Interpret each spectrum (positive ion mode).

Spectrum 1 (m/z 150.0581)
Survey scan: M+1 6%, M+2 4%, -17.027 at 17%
x 56.0494 i 100 assignment C3H6N+ (loss of C2H6O2S) / x 61.0106 i 66 assignment C2H5S+ (loss of C3H7NO2) / x 104.0527 i 35 assignment C4H10NS+ (loss of CH2O2) /
x 133.0318 i 21 assignment C5H9O2S+ (loss of NH3) / x 102.0550 i 16 assignment C4H8NO2+ (loss of CH4S) / x 87.0261 i 9 assignment C4H7S+ (loss of CH5NO2) /
x 74.0236 i 8 assignment C2H4NO2+ (loss of C3H8S) / x 62.0054 i 4
Assignment: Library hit: Methionine; C5H11NO2S; [M+H]+; CSCCC(N)C(=O)O. Belongs to Organic acids and derivatives / Carboxylic acids and derivatives. It comes off at 1159 s. Energy setting: 50.

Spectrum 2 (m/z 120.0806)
x 120.0806 i 100 assignment C8H10N+ precursor / x 103.0541 i 48 assignment C8H7+ (loss of NH3) / x 74.0599 i 38 /
x 56.0494 i 36 assignment C3H6N+ (loss of C5H4) / x 93.0698 i 9 assignment C7H9+ (loss of HCN) / x 102.0546 i 8 /
x 91.0542 i 5 assignment C7H7+ (loss of CH3N) / x 84.0443 i 3 / x 77.0386 i 2 assignment C6H5+ (loss of C2H5N) /
x 57.0333 i 2
Assignment: Ion formula C8H10N+; adduct and structure open. Possibly formed in the source. It comes off at 1159 s. Energy setting: 50.

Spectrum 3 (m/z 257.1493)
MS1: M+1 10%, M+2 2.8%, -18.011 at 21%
x 98.0964 i 100 assignment C6H12N+ / x 98.0599 i 56 assignment C5H8NO+ / x 70.0651 i 29 assignment C4H8N+ /
x 126.0551 i 10 assignment C6H8NO2+ / x 97.9354 i 7 / x 164.1513 i 7 /
x 246.2421 i 6
Assignment: Ion C12H21N2O4+, likely [M+H]+ of C12H20N2O4; structure open. Class: Carboxylic acids and derivatives. It comes off at 1159 s. Energy setting: 50.
Candidates for C12H20N2O4 [M+H]+, with the chance of each: CCC(C)C(NC(=O)CN1CCCC1=O)C(=O)O, p=10%; CC(C)CC(NC(=O)C1CCCN1C=O)C(=O)O (in silico), p=6%; CCC(C)C(NC(=O)C1CCCN1C=O)C(=O)O (in silico), p=5%; CC(C)CC(NC(=O)CN1CCCC1=O)C(=O)O, p=3%; none of these, p=76%

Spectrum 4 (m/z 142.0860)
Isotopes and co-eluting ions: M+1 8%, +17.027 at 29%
x 70.0650 i 100 assignment C4H8N+ (loss of C3H4O2) / x 142.0859 i 67 assignment C7H12NO2+ precursor / x 96.0806 i 30 assignment C6H10N+ (loss of CH2O2) /
x 59.9301 i 10
Assignment: Ion formula C7H12NO2+; adduct and structure open. It comes off at 1160 s. Energy setting: 50.

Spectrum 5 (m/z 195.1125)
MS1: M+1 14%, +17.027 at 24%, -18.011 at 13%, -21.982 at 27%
x 70.0651 i 100 assignment C4H8N+ / x 195.1127 i 70 assignment C10H15N2O2+ precursor / x 98.0604 i 51 assignment C5H8NO+ (loss of C5H7NO) /
x 77.9480 i 20
Assignment: Ion formula C10H15N2O2+; adduct and structure open. It comes off at 1160 s. Energy setting: 50.

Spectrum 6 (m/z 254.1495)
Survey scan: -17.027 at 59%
x 125.0707 i 100 assignment C6H9N2O+ / x 195.1131 i 95 assignment C10H15N2O2+ (loss of C2H5NO) / x 70.0651 i 90 assignment C4H8N+ /
x 209.1284 i 85 assignment C11H17N2O2+ (loss of CH3NO) / x 84.0803 i 55 assignment C5H10N+ / x 98.0595 i 54 assignment C5H8NO+ /
x 189.0989 i 42 / x 51.0740 i 39
Assignment: Ion formula C12H20N3O3+; adduct and structure open. Class: Carboxylic acids and derivatives. It comes off at 1160 s. Energy setting: 50.

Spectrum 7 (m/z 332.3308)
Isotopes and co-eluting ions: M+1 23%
x 91.0541 i 100 assignment C7H7+ / x 332.3307 i 43 assignment C23H42N+ precursor / x 58.0650 i 38 assignment C3H8N+ /
x 240.2685 i 22 assignment C16H34N+ (loss of C7H8)
Assignment: Ion formula C23H42N+; adduct and structure open. Class: Benzene and substituted derivatives. It comes off at 1160 s. Energy setting: 50.

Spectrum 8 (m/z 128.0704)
x 82.0650 i 100 assignment C5H8N+ (loss of CH2O2) / x 55.0542 i 34 assignment C4H7+ (loss of C2H3NO2) / x 128.0705 i 31 assignment C6H10NO2+ precursor /
x 100.0757 i 18 assignment C5H10NO+ (loss of CO) / x 70.0651 i 16 assignment C4H8N+ (loss of C2H2O2)
Assignment: Ion formula C6H10NO2+; adduct and structure open. It comes off at 1160 s. Energy setting: 50.
Candidates, with the chance of each: O=C(O)C1=NCCCC1 as [M+H]+, p=31%; Isoguvacine, O=C(O)C1=CCNCC1 as [M+H]+, p=7%; O=C(O)C1CCC(O)CN1 as [M+H-H2O]+, p=4%; 4-Methylene-proline, C=C1CNC(C(=O)O)C1 as [M+H]+, p=4%; none of these, p=54%

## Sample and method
Organism or sample type: Escherichia coli
Mass spectrometer: Thermo Orbitrap Exploris 240
Dose: 4x MIC
Strain: clinical isolate
Material: culture supernatant
Time: 0 h
Study: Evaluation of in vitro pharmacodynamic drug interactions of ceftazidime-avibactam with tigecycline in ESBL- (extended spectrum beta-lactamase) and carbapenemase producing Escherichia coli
